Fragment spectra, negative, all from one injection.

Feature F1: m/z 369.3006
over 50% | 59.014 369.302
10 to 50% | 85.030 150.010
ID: The ion is C22H41O4-. Confidence 0.99. Eluted at 550 s. CE 30.
Peak assignments: 59.014 C2H3O2-; 85.030 C4H5O2-; 369.302 C22H41O4- precursor

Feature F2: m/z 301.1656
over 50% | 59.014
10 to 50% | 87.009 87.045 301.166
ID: The ion is C15H25O6-. Confidence 0.99. Eluted at 549 s. CE 30.
Peak assignments: 59.014 C2H3O2-; 87.009 C3H3O3-; 87.045 C4H7O2-; 301.166 C15H25O6- precursor

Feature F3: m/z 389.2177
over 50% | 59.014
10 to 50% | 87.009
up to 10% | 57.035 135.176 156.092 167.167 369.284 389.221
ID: The ion is C19H33O8-. Confidence 0.95. Eluted at 549 s. CE 30.
Peak assignments: 57.035 C3H5O-; 59.014 C2H3O2-; 87.009 C3H3O3-; 389.221 C19H33O8- precursor

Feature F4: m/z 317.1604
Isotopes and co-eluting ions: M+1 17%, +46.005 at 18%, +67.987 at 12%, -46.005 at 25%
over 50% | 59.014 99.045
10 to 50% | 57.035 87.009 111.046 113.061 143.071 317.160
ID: The ion is C15H25O7-. Confidence 0.92. Eluted at 550 s. CE 30.
Peak assignments: 57.035 C3H5O-; 59.014 C2H3O2-; 87.009 C3H3O3-; 99.045 C5H7O2-; 111.046 C6H7O2-; 113.061 C6H9O2-; 143.071 C7H11O3-; 317.160 C15H25O7- precursor

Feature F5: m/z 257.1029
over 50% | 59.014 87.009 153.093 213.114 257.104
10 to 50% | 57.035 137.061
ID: The ion is C12H17O6-. Confidence 0.99. Eluted at 549 s. CE 30.
Peak assignments: 57.035 C3H5O-; 59.014 C2H3O2-; 87.009 C3H3O3-; 137.061 C8H9O2-; 153.093 C9H13O2-; 213.114 C11H17O4- (CO2 lost); 257.104 C12H17O6- precursor

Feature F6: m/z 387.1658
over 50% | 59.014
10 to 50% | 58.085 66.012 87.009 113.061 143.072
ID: The ion is C18H27O9-. Confidence 0.98. Eluted at 549 s. CE 30.
Peak assignments: 59.014 C2H3O2-; 66.012 C4H2O-•; 87.009 C3H3O3-; 113.061 C6H9O2-; 143.072 C7H11O3-

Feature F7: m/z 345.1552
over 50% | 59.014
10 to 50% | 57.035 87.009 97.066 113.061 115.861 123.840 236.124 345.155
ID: The ion is C16H25O8-. Confidence 0.97. Eluted at 549 s. CE 30.
Peak assignments: 57.035 C3H5O-; 59.014 C2H3O2-; 87.009 C3H3O3-; 97.066 C6H9O-; 113.061 C6H9O2-; 345.155 C16H25O8- precursor

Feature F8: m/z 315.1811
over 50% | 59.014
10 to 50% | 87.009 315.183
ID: The ion is C16H27O6-. Confidence 0.99. Eluted at 549 s. CE 30.
Peak assignments: 59.014 C2H3O2-; 87.009 C3H3O3-; 315.183 C16H27O6- precursor

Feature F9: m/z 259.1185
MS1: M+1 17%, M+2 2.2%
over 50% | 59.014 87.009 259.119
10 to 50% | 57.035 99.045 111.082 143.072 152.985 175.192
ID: The ion is C12H19O6-. Confidence 1.00. Eluted at 549 s. CE 30.
Peak assignments: 57.035 C3H5O-; 59.014 C2H3O2-; 87.009 C3H3O3-; 99.045 C5H7O2-; 111.082 C7H11O-; 143.072 C7H11O3-; 259.119 C12H19O6- precursor

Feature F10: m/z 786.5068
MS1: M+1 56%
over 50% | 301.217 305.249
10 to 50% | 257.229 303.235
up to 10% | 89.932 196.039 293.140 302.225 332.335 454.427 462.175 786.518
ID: PE 20:3_20:5, C45H74NO8P, [M-H]-; phosphatidylethanolamine by its class-specific fragments. Eluted at 550 s. CE 30.
Peak assignments: 196.039 C5H11NO5P-; 293.140 C16H21O5-; 301.217 C20H29O2-; 305.249 C20H33O2-; 454.427 C28H56NO3-

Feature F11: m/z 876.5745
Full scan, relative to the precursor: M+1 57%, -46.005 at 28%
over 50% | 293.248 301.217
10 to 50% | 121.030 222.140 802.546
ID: The ion is C49H83NO10P-. Likely class: Glycerophospholipids. Confidence 1.00. Eluted at 549 s. CE 30.
Peak assignments: 121.030 C7H5O2-; 293.248 C19H33O2-; 301.217 C20H29O2-

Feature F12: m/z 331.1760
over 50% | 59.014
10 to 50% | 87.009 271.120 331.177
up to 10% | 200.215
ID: The ion is C16H27O7-. Confidence 0.98. Eluted at 549 s. CE 30.
Peak assignments: 59.014 C2H3O2-; 87.009 C3H3O3-; 331.177 C16H27O7- precursor

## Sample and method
Organism: Caenorhabditis elegans
MS platform: Thermo Orbitrap ID-X Tribrid
Study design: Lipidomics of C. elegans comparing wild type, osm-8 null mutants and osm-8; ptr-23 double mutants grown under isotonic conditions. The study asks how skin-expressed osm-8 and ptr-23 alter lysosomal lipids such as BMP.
This injection: method: negative mode lipidomics, C18; genotype: osm-8(dr170) ptr-23(dr180) double mutant; medium: NGM plates with OP50, 51 mM NaCl; material: whole worms (day 1 adults); time: day 1 adult
Title: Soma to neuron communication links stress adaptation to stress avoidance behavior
